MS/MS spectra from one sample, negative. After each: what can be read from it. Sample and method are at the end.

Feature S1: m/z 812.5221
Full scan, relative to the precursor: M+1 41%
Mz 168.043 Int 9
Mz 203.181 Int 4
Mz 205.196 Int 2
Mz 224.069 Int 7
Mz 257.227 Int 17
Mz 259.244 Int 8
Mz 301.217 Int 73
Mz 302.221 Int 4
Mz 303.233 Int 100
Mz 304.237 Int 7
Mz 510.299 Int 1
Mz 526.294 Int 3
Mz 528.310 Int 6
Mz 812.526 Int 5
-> The ion is C47H75NO8P-. Class: Glycerophospholipids. (p = 0.99). Elutes at 460 s. Energy setting: 30.
Peaks:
- 168.043 C4H11NO4P-
- 224.069 C7H15NO5P-
- 257.227 C19H29-
- 259.244 C19H31-
- 301.217 C20H29O2-
- 303.233 C20H31O2-
- 528.310 C27H47NO7P-
- 812.526 C47H75NO8P- precursor

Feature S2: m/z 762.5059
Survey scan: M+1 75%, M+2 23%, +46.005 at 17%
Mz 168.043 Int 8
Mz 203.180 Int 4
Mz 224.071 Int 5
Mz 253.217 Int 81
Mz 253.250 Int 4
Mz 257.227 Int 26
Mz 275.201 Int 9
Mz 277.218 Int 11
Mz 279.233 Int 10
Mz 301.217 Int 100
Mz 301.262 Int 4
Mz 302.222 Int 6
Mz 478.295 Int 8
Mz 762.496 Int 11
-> C43H73NO8P-; most likely C43H74NO8P as [M-H]-. No structure assigned. (p = 0.97). Elutes at 459 s. Energy setting: 30.
Possible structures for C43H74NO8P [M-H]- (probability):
- CCC=CCC=CCC=CCC=CCC=CCCCC(=O)OC(COC(=O)CCCCCCCC=CCCCCCC)COP(=O)(O)OCCN(C)C, p=30%
- CCC=CCC=CCC=CCC=CCC=CCCCC(=O)OCC(COP(=O)(O)OCCN(C)C)OC(=O)CCCCCCCC=CCCCCCC, p=18%
- none of these, p=52%
Peaks:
- 168.043 C4H11NO4P-
- 203.180 C15H23-
- 224.071 C14H10NO2-
- 253.217 C16H29O2-
- 257.227 C19H29-
- 275.201 C18H27O2-
- 277.218 C18H29O2-
- 279.233 C18H31O2-
- 301.217 C20H29O2-
- 478.295 C23H45NO7P-

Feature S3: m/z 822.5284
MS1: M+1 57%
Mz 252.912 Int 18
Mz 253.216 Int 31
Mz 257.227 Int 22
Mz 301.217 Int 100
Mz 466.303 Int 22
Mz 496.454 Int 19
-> C45H77NO10P-; most likely C44H76NO8P as [M+HCOO]-. No structure assigned. Class: Glycerophospholipids. (p = 0.93). Elutes at 459 s. Energy setting: 30.
Peaks:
- 257.227 C19H29-
- 301.217 C20H29O2-

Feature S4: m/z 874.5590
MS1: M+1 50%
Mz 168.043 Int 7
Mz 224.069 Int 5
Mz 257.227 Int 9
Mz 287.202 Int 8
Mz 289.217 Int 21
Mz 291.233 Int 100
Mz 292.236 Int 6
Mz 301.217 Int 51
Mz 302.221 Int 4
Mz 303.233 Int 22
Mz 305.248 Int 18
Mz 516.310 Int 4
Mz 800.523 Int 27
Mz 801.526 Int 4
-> Level 3: PC 39:8 | C47H78NO8P | [M+CH3COO]-. Elutes at 457 s. Energy setting: 30.
Peaks:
- 168.043 C4H11NO4P-
- 224.069 C7H15NO5P-
- 257.227 C19H29-
- 287.202 C19H27O2-
- 289.217 C19H29O2-
- 291.233 C19H31O2-
- 301.217 C20H29O2-
- 303.233 C20H31O2-
- 305.248 C20H33O2-
- 800.523 C46H75NO8P- loss of C3H6O2

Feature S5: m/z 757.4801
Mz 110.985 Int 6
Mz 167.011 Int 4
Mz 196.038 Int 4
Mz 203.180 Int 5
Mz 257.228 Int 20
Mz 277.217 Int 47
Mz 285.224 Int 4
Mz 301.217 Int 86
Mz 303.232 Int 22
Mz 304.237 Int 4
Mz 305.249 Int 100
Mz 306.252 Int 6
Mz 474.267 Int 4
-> C44H70O8P-; most likely C44H71O8P as [M-H]-. No structure assigned. (p = 0.99). Elutes at 454 s. Energy setting: 30.
Possible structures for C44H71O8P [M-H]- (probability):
- CCC=CCC=CCC=CCC=CCC=CCCCC(=O)OC(COC(=O)CCCC=CCC=CCC=CCCCCCCCC)COP(=O)(O)OC (in silico), p=14%
- none of these, p=86%
Peaks:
- 110.985 CH4O4P-
- 167.011 C4H8O5P-
- 203.180 C15H23-
- 257.228 C19H29-
- 277.217 C18H29O2-
- 301.217 C20H29O2-
- 305.249 C20H33O2-

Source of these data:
Organism or sample type: Caenorhabditis elegans
MS platform: Thermo Orbitrap ID-X Tribrid
Preparation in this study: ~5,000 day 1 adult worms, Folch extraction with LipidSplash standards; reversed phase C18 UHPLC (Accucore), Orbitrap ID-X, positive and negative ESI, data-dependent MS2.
Sample: material: whole worms (day 1 adults); medium: NGM plates with OP50, 51 mM NaCl; method: negative mode lipidomics, C18; genotype: wild type; time: day 1 adult
Project: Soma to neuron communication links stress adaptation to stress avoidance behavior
